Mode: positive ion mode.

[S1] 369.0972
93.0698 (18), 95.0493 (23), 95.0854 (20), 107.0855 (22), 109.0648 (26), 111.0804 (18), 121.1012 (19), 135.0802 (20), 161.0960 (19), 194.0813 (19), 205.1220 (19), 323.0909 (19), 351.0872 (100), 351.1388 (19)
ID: Composition C20H17O7+; not identified further. (p = 0.98). Eluted at 5.7 min.
Fragment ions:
- 93.0698 C7H9+
- 95.0493 C6H7O+
- 107.0855 C8H11+
- 109.0648 C7H9O+
- 323.0909 C19H15O5+ (loss of CH2O2)
- 351.0872 C20H15O6+ (loss of H2O)

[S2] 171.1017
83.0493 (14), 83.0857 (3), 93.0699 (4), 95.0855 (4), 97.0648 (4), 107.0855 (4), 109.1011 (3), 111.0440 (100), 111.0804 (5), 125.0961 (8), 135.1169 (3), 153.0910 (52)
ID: C9H15O3+; most likely C9H14O3 as [M+H]+. No structure assigned. (p = 0.94). Eluted at 5.7 min.
Possible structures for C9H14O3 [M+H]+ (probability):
- 0.16 4-hydroxybut-2-enyl 2-methylbut-2-enoate, CC=C(C)C(=O)OCC=CCO
- 0.05 3-Hexenyl pyruvate, CCC=CCCOC(=O)C(C)=O
- 0.79 not listed
Fragment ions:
- 83.0493 C5H7O+ (loss of C4H8O2)
- 97.0648 C6H9O+ (loss of C3H6O2)
- 107.0855 C8H11+ (loss of CH2O2 + H2O)
- 111.0440 C6H7O2+ (loss of C3H8O)
- 111.0804 C7H11O+ (loss of C2H4O2)
- 125.0961 C8H13O+ (loss of CH2O2)
- 153.0910 C9H13O2+ (loss of H2O)

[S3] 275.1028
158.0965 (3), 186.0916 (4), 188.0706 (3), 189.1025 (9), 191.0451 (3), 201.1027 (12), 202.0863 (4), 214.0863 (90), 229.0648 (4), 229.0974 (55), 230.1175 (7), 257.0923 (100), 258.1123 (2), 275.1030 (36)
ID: C14H15N2O4+; most likely C14H14N2O4 as [M+H]+. No structure assigned. (p = 0.77). Eluted at 5.8 min.
Fragment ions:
- 186.0916 C12H12NO+ (loss of C2H3NO3)
- 189.1025 C11H13N2O+ (loss of C3H2O3)
- 201.1027 C12H13N2O+ (loss of C2H2O3)
- 202.0863 C12H12NO2+ (loss of C2H3NO2)
- 214.0863 C13H12NO2+ (loss of CH3NO2)
- 229.0974 C13H13N2O2+ (loss of CH2O2)
- 257.0923 C14H13N2O3+ (loss of H2O)
- 275.1030 C14H15N2O4+ precursor

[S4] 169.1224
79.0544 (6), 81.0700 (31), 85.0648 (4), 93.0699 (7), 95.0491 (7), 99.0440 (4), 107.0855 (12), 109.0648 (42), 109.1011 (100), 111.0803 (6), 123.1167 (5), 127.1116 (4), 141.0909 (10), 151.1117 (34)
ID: Composition C10H17O2+; not identified further. (p = 1.00). Eluted at 5.8 min.
Fragment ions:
- 79.0544 C6H7+ (loss of C4H10O2)
- 81.0700 C6H9+ (loss of C4H8O2)
- 93.0699 C7H9+ (loss of C3H8O2)
- 95.0491 C6H7O+ (loss of C4H10O)
- 99.0440 C5H7O2+ (loss of C5H10)
- 107.0855 C8H11+ (loss of C2H6O2)
- 109.0648 C7H9O+ (loss of C3H8O)
- 109.1011 C8H13+ (loss of C2H4O2)
- 111.0803 C7H11O+ (loss of C3H6O)
- 123.1167 C9H15+ (loss of CH2O2)
- 127.1116 C8H15O+ (loss of C2H2O)
- 141.0909 C8H13O2+ (loss of C2H4)
- 151.1117 C10H15O+ (loss of H2O)

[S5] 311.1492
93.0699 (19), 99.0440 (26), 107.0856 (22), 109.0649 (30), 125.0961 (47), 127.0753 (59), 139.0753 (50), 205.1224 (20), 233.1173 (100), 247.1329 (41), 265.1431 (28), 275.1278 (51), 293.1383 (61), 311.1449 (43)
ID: C16H23O6+; most likely C16H22O6 as [M+H]+. No structure assigned. (p = 0.92). Eluted at 5.8 min.
Fragment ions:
- 93.0699 C7H9+
- 99.0440 C5H7O2+
- 107.0856 C8H11+
- 109.0649 C7H9O+
- 125.0961 C8H13O+ (loss of C8H10O5)
- 127.0753 C7H11O2+ (loss of C9H12O4)
- 139.0753 C8H11O2+ (loss of C8H12O4)
- 205.1224 C13H17O2+ (loss of C3H6O4)
- 233.1173 C14H17O3+ (loss of C2H6O3)
- 247.1329 C15H19O3+ (loss of CH2O2 + H2O)
- 265.1431 C15H21O4+ (loss of CH2O2)
- 275.1278 C16H19O4+ (loss of 2 H2O)
- 293.1383 C16H21O5+ (loss of H2O)

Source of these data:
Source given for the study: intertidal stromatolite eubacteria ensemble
Instrument: Q Exactive
Preparation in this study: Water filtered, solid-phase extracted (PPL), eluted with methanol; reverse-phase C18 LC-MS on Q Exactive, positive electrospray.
Setting: stromatolite barrage pool
Material: pool water (dissolved organic matter)
Site: S7
Method: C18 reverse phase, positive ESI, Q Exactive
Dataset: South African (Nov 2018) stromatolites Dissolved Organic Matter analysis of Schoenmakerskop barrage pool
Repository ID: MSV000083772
